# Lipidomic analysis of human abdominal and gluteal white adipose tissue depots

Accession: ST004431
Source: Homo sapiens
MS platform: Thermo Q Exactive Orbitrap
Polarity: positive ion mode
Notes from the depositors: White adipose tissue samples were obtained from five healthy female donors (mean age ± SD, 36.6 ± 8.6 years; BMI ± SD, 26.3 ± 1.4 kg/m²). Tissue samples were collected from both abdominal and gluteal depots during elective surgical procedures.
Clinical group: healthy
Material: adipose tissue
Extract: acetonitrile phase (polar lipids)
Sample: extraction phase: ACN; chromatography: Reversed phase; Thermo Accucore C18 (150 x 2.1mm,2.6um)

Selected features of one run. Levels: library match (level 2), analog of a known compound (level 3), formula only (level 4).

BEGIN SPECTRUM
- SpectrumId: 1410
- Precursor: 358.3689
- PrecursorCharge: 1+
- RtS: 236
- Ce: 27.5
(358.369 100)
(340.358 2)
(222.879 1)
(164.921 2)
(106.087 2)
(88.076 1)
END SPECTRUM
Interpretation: Ion formula C22H48NO2+; adduct and structure open. (p = 1.00).
Peak formulas, by exact mass: 88.076: C4H10NO+ | 106.087: C4H12NO2+ | 340.358: C22H46NO+ (loss of H2O) | 358.369: precursor
Ranked candidates: behenic-acid, CCCCCCCCCCCCCCCCCCCCCC(=O)O as [M+NH4]+ 0.30 | Stearyldiethanolamine, CCCCCCCCCCCCCCCCCCN(CCO)CCO as [M+H]+ 0.04 | something else 0.66

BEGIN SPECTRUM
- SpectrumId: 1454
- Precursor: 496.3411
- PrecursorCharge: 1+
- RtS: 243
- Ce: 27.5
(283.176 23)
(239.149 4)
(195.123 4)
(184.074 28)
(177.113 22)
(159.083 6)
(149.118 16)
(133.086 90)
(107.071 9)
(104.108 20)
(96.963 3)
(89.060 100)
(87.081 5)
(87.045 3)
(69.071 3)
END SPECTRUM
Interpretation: Ion formula C24H51NO7P+; adduct and structure open. (p = 0.98).
Peak formulas, by exact mass: 87.081: C5H11O+ | 104.108: C5H14NO+ | 107.071: C4H11O3+ | 149.118: C7H17O3+ | 184.074: C5H15NO4P+

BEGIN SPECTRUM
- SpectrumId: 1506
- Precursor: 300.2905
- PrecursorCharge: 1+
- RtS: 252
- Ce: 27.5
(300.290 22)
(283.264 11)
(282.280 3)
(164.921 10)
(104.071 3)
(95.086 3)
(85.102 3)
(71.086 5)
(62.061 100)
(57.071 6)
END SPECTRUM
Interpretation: Neutral formula C18H37NO2 ([M+H]+); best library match Palmitoylethanolamide, SMILES CCCCCCCCCCCCCCCC(=O)NCCO. Chain, branch and double-bond positions are not determined.
Peak formulas, by exact mass: 57.071: C4H9+ | 62.061: C2H8NO+ | 71.086: C5H11+ | 85.102: C6H13+ | 95.086: C7H11+ | 282.280: C18H36NO+ (loss of H2O) | 283.264: C18H35O2+ (loss of NH3) | 300.290: precursor

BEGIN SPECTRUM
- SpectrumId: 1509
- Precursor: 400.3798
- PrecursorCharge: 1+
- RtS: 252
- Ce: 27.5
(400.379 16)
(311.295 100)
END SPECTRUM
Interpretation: Ion formula C24H50NO3+; adduct and structure open. (p = 0.96).
Peak formulas, by exact mass: 311.295: C20H39O2+ (loss of C4H11NO) | 400.379: precursor

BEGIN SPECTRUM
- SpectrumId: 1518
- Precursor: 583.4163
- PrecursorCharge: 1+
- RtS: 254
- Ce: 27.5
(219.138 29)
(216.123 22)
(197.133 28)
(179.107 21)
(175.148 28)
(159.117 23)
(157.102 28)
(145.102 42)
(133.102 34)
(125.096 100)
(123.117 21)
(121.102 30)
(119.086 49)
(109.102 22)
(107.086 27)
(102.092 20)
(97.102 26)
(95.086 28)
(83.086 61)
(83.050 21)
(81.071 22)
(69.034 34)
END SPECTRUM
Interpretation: Ion formula C40H55O3+; adduct and structure open. Class: Prenol lipids. (p = 0.92).
Peak formulas, by exact mass: 69.034: C4H5O+ | 81.071: C6H9+ | 83.050: C5H7O+ | 83.086: C6H11+ | 95.086: C7H11+ | 97.102: C7H13+ | 107.086: C8H11+ | 109.102: C8H13+ | 119.086: C9H11+ | 121.102: C9H13+ | 123.117: C9H15+ | 125.096: C8H13O+ | 133.102: C10H13+ | 145.102: C11H13+ | 157.102: C12H13+ | 159.117: C12H15+ | 175.148: C13H19+ | 179.107: C11H15O2+ | 197.133: C15H17+ | 219.138: C14H19O2+

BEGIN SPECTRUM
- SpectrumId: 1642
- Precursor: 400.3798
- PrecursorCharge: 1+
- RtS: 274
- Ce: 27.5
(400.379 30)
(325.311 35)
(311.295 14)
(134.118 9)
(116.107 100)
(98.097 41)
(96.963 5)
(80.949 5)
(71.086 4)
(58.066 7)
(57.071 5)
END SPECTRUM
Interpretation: Likely formula C24H49NO3 ([M+H]+, ion C24H50NO3+). (p = 0.98).
Peak formulas, by exact mass: 57.071: C4H9+ | 58.066: C3H8N+ | 71.086: C5H11+ | 98.097: C6H12N+ | 116.107: C6H14NO+ | 134.118: C6H16NO2+ | 311.295: C20H39O2+ (loss of C4H11NO) | 325.311: C21H41O2+ (loss of C3H9NO) | 400.379: precursor
Ranked candidates for C24H49NO3 [M+H]+: N,N-bis(2-hydroxypropyl)octadecanamide, CCCCCCCCCCCCCCCCCC(=O)N(CC(C)O)CC(C)O 0.17 | something else 0.83

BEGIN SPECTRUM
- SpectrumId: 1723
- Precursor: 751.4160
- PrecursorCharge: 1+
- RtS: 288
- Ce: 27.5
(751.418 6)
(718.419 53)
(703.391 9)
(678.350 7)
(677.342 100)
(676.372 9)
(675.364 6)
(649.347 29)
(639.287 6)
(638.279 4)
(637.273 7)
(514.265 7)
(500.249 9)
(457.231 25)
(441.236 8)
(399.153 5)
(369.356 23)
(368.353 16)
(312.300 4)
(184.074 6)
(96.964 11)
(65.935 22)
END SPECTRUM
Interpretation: Formula only (level 4): ion C39H56FN8O4S+; adduct uncertain.
Peak formulas, by exact mass: 368.353: C23H46NO2+ | 369.356: C24H49S+ | 637.273: C31H38FN8O4S+ | 639.287: C31H40FN8O4S+ | 676.372: C38H51FN5O3S+ (loss of CH5N3O) | 677.342: C35H46FN8O3S+ (loss of C4H10O) | 678.350: C37H49FN5O4S+ (loss of C2H7N3) | 751.418: precursor

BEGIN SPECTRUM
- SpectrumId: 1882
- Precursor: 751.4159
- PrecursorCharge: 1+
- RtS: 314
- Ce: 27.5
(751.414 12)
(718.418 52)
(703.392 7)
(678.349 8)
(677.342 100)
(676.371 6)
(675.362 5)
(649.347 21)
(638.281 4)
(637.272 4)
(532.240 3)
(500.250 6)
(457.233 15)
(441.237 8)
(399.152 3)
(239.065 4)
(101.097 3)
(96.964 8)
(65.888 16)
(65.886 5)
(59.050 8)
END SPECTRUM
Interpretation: Level 4: C39H56FN8O4S+.
Peak formulas, by exact mass: 59.050: C3H7O+ | 675.362: C36H48FN8O2S+ (loss of C3H8O2) | 676.371: C38H51FN5O3S+ (loss of CH5N3O) | 677.342: C35H46FN8O3S+ (loss of C4H10O) | 703.392: C38H52FN8O2S+ (loss of CH4O2) | 751.414: precursor

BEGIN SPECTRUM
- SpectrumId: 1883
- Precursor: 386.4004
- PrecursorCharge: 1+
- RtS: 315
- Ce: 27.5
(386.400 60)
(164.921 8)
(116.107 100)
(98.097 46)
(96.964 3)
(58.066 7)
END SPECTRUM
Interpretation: Likely formula C24H51NO2 ([M+H]+, ion C24H52NO2+). (p = 0.96).
Peak formulas, by exact mass: 58.066: C3H8N+ | 98.097: C6H12N+ | 116.107: C6H14NO+ | 386.400: precursor

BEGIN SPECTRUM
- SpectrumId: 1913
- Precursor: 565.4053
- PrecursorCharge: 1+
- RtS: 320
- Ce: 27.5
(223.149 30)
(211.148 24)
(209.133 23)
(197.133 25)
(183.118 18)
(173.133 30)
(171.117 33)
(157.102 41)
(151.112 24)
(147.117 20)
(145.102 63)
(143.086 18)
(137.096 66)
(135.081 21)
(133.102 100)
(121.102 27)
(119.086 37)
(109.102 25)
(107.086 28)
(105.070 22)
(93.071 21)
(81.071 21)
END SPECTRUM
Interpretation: Likely formula C40H52O2 ([M+H]+, ion C40H53O2+). (p = 0.97).
Peak formulas, by exact mass: 81.071: C6H9+ | 93.071: C7H9+ | 105.070: C8H9+ | 107.086: C8H11+ | 109.102: C8H13+ | 119.086: C9H11+ | 121.102: C9H13+ | 133.102: C10H13+ | 135.081: C9H11O+ | 137.096: C9H13O+ | 143.086: C11H11+ | 145.102: C11H13+ | 147.117: C11H15+ | 151.112: C10H15O+ | 157.102: C12H13+ | 171.117: C13H15+ | 173.133: C13H17+ | 183.118: C14H15+ | 197.133: C15H17+ | 209.133: C16H17+ | 211.148: C16H19+ | 223.149: C17H19+
Ranked candidates for C40H52O2 [M+H]+: CC(C#CC1=C(C)CC(O)CC1(C)C)=CC=CC(C)=CC=CC=C(C)C=CC=C(C)C#CC1C(C)=CC(O)CC1(C)C 0.16 | something else 0.84

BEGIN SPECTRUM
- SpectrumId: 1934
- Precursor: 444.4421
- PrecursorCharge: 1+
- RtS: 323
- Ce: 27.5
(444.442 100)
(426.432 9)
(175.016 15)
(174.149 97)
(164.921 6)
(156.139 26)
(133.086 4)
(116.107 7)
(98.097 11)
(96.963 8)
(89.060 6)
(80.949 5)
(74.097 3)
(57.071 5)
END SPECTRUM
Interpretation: Likely formula C27H57NO3 ([M+H]+, ion C27H58NO3+). (p = 0.96).
Peak formulas, by exact mass: 57.071: C4H9+ | 98.097: C6H12N+ | 116.107: C6H14NO+ | 156.139: C9H18NO+ | 174.149: C9H20NO2+ | 426.432: C27H56NO2+ (loss of H2O) | 444.442: precursor
Ranked candidates for C27H57NO3 [M+H]+: CCCCCCCCCCCCCCCCCCOC(C)CN(CC(C)O)CC(C)O (in silico) 0.10 | something else 0.90

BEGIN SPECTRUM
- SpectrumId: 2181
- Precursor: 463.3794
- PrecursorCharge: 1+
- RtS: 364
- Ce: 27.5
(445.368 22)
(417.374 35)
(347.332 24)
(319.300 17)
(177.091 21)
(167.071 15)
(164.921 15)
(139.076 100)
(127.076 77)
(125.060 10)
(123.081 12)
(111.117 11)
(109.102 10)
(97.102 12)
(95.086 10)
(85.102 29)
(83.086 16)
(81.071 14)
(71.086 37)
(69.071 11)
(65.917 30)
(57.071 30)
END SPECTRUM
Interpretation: Ion formula C29H51O4+; adduct and structure open. (p = 0.98).
Peak formulas, by exact mass: 57.071: C4H9+ | 69.071: C5H9+ | 71.086: C5H11+ | 81.071: C6H9+ | 83.086: C6H11+ | 85.102: C6H13+ | 95.086: C7H11+ | 97.102: C7H13+ | 109.102: C8H13+ | 111.117: C8H15+ | 123.081: C8H11O+ | 125.060: C7H9O2+ | 127.076: C7H11O2+ | 139.076: C8H11O2+ | 167.071: C9H11O3+ | 177.091: C11H13O2+ | 319.300: C22H39O+ | 347.332: C24H43O+ | 417.374: C28H49O2+ (loss of CH2O2) | 445.368: C29H49O3+ (loss of H2O)
Ranked candidates for C29H50O4 [M+H]+: CC1=C(C)C(=O)C2(CCC(C)(O)CCCC(C)CCCC(C)CCCC(C)C)OC2(C)C1=O 0.13 | Alpha-Tocospiro A, CC(=O)C1(O)C(C)=C(C)C(=O)C12CCC(C)(CCCC(C)CCCC(C)CCCC(C)C)O2 0.13 | CC1=C(CCC(C)(O)CCCC(C)CCCC(C)CCCC(C)C)C(=O)C2(C)OC2(C)C1=O 0.10 | CC1=C2CCC(C)(CCCC(C)CCCC(C)CCCC(C)C)OC23OC3(C)C(C)(O)C1=O 0.08 | CC1=C(C)C(=O)C2(C)OC(C)(CCCC(C)CCCC(C)CCCC(C)C)CCC2(O)C1=O 0.07 | something else 0.49

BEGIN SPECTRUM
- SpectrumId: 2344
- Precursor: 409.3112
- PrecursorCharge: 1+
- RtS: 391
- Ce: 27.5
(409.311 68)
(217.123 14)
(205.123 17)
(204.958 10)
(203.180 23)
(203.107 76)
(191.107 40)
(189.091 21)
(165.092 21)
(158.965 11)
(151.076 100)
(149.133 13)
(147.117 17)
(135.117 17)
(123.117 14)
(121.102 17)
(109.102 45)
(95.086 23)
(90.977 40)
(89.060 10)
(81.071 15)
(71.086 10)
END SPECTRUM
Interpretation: Ion formula C28H41O2+; adduct and structure open. Class: Prenol lipids. (p = 0.99).
Peak formulas, by exact mass: 71.086: C5H11+ | 81.071: C6H9+ | 95.086: C7H11+ | 109.102: C8H13+ | 121.102: C9H13+ | 123.117: C9H15+ | 135.117: C10H15+ | 147.117: C11H15+ | 149.133: C11H17+ | 151.076: C9H11O2+ | 165.092: C10H13O2+ | 189.091: C12H13O2+ | 191.107: C12H15O2+ | 203.107: C13H15O2+ | 203.180: C15H23+ | 205.123: C13H17O2+ | 217.123: C14H17O2+ | 409.311: precursor
Ranked candidates for C28H42O3 [M+H-H2O]+: 13'-Hydroxy-gamma-tocotrienol, CC(=CCCC(C)=CCCC(C)=CCCC1(C)CCc2cc(O)c(C)c(C)c2O1)CO 0.12 | something else 0.88

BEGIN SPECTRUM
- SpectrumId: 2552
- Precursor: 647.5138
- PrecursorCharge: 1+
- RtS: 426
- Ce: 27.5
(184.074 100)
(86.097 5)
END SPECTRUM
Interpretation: Lipid: SM 30:1;O2 (C35H71N2O6P, [M+H]+).
Peak formulas, by exact mass: 86.097: C5H12N+ | 184.074: C5H15NO4P+

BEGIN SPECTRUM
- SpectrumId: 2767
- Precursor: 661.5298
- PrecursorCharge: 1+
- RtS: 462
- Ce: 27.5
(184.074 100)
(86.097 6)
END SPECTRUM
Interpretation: SM 31:1;O2, C36H73N2O6P, [M+H]+; sphingomyelin by its class-specific fragments.
Peak formulas, by exact mass: 86.097: C5H12N+ | 184.074: C5H15NO4P+

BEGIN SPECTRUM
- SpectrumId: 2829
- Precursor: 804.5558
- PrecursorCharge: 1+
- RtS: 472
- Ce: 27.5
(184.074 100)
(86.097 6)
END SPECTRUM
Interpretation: Likely formula C46H78NO8P ([M+H]+, ion C46H79NO8P+). Class: Glycerophospholipids. (p = 0.98).
Peak formulas, by exact mass: 86.097: C5H12N+ | 184.074: C5H15NO4P+

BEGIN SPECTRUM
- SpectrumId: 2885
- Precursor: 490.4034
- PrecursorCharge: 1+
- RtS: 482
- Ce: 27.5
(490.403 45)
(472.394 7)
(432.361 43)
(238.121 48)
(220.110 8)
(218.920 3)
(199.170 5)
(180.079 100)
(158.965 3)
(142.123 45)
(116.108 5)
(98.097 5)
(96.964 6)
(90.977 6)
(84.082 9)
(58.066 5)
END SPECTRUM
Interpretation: Best formula C27H56NO4P as [M+H]+; not identified further.
Peak formulas, by exact mass: 58.066: C3H8N+ | 84.082: C5H10N+ | 98.097: C6H12N+ | 116.108: C6H14NO+ | 142.123: C8H16NO+ | 180.079: C6H15NO3P+ | 220.110: C9H19NO3P+ | 238.121: C9H21NO4P+ | 432.361: C24H51NO3P+ (loss of C3H6O) | 472.394: C27H55NO3P+ (loss of H2O) | 490.403: precursor

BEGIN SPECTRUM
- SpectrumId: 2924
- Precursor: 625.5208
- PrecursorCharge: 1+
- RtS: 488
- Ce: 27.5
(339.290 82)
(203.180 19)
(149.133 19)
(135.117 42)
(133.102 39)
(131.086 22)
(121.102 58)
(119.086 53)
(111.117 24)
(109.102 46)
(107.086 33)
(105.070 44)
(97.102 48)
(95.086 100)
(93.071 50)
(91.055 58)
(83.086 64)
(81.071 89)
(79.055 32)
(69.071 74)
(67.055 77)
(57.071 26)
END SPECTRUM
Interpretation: Likely formula C41H70O5 ([M+H-H2O]+, ion C41H69O4+). (p = 0.91).
Peak formulas, by exact mass: 57.071: C4H9+ | 67.055: C5H7+ | 69.071: C5H9+ | 79.055: C6H7+ | 81.071: C6H9+ | 83.086: C6H11+ | 91.055: C7H7+ | 93.071: C7H9+ | 95.086: C7H11+ | 97.102: C7H13+ | 105.070: C8H9+ | 107.086: C8H11+ | 109.102: C8H13+ | 111.117: C8H15+ | 119.086: C9H11+ | 121.102: C9H13+ | 131.086: C10H11+ | 133.102: C10H13+ | 135.117: C10H15+ | 149.133: C11H17+ | 203.180: C15H23+ | 339.290: C21H39O3+

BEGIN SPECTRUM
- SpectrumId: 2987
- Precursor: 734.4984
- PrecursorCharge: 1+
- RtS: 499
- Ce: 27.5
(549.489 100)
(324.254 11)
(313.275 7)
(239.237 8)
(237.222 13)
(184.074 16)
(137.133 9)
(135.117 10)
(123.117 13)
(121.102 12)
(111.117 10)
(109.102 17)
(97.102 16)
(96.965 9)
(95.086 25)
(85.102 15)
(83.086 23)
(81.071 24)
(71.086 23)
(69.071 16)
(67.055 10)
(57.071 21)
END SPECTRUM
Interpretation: Lipid: PS 32:1 (C38H72NO10P, [M+H]+).
Peak formulas, by exact mass: 57.071: C4H9+ | 67.055: C5H7+ | 69.071: C5H9+ | 71.086: C5H11+ | 81.071: C6H9+ | 83.086: C6H11+ | 85.102: C6H13+ | 95.086: C7H11+ | 97.102: C7H13+ | 109.102: C8H13+ | 111.117: C8H15+ | 121.102: C9H13+ | 123.117: C9H15+ | 135.117: C10H15+ | 137.133: C10H17+ | 237.222: C16H29O+ | 239.237: C16H31O+ | 313.275: C19H37O3+ | 324.254: C19H34NO3+ | 549.489: C35H65O4+

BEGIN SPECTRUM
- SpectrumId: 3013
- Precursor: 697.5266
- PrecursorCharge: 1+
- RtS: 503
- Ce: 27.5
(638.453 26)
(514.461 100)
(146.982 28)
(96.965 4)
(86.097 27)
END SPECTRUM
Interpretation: [M+Na]+ of SM 32:1;O2, C37H75N2O6P. (p = 0.97).
Peak formulas, by exact mass: 86.097: C5H12N+ | 146.982: C2H5NaO4P+ | 514.461: C32H61NNaO2+ | 638.453: C34H66NNaO6P+ (loss of C3H9N)

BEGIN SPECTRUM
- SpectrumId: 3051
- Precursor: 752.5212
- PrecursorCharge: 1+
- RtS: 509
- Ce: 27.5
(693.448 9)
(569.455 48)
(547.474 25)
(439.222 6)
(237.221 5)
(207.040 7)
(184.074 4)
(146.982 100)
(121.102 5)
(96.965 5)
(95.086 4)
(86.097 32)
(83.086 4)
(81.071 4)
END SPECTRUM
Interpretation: Ion formula C40H76NNaO8P+; adduct and structure open. (p = 0.93).
Peak formulas, by exact mass: 81.071: C6H9+ | 86.097: C5H12N+ | 95.086: C7H11+ | 121.102: C9H13+ | 146.982: C2H5NaO4P+ | 207.040: C5H13NaO5P+ | 237.221: C16H29O+ | 547.474: C35H63O4+ | 693.448: C37H67NaO8P+ (loss of C3H9N)

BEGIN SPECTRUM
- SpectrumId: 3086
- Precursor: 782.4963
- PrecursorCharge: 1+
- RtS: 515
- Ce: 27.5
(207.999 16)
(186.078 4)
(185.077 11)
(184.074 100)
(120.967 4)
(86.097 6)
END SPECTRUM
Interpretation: Ion formula C40H74NNaO10P+; adduct and structure open. This ion alone may not settle the call. (p = 0.93).
Peak formulas, by exact mass: 86.097: C5H12N+ | 207.999: C3H8NNaO6P+

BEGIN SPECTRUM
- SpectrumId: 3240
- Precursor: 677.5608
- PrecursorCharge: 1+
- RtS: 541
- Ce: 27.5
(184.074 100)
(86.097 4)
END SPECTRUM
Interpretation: [M+H]+ of SM 32:0;O2, C37H77N2O6P (rule-based lipid annotation).
Peak formulas, by exact mass: 86.097: C5H12N+ | 184.074: C5H15NO4P+

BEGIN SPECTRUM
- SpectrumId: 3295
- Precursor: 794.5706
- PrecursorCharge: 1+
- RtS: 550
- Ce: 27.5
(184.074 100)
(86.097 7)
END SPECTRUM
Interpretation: Ion formula C45H81NO8P+; adduct and structure open. Class: Glycerophospholipids. (p = 1.00).
Peak formulas, by exact mass: 86.097: C5H12N+ | 184.074: C5H15NO4P+

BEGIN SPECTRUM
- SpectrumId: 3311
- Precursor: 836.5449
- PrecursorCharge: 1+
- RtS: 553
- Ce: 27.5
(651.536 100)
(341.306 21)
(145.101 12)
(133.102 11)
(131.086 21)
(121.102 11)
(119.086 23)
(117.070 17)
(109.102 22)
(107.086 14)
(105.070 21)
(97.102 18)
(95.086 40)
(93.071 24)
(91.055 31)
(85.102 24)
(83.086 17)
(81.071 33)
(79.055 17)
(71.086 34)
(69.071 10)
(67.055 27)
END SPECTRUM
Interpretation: Ion formula C46H79NO10P+; adduct and structure open. (p = 1.00).
Peak formulas, by exact mass: 67.055: C5H7+ | 69.071: C5H9+ | 71.086: C5H11+ | 79.055: C6H7+ | 81.071: C6H9+ | 83.086: C6H11+ | 85.102: C6H13+ | 91.055: C7H7+ | 93.071: C7H9+ | 95.086: C7H11+ | 97.102: C7H13+ | 105.070: C8H9+ | 107.086: C8H11+ | 109.102: C8H13+ | 117.070: C9H9+ | 119.086: C9H11+ | 121.102: C9H13+ | 131.086: C10H11+ | 133.102: C10H13+ | 145.101: C11H13+ | 341.306: C21H41O3+
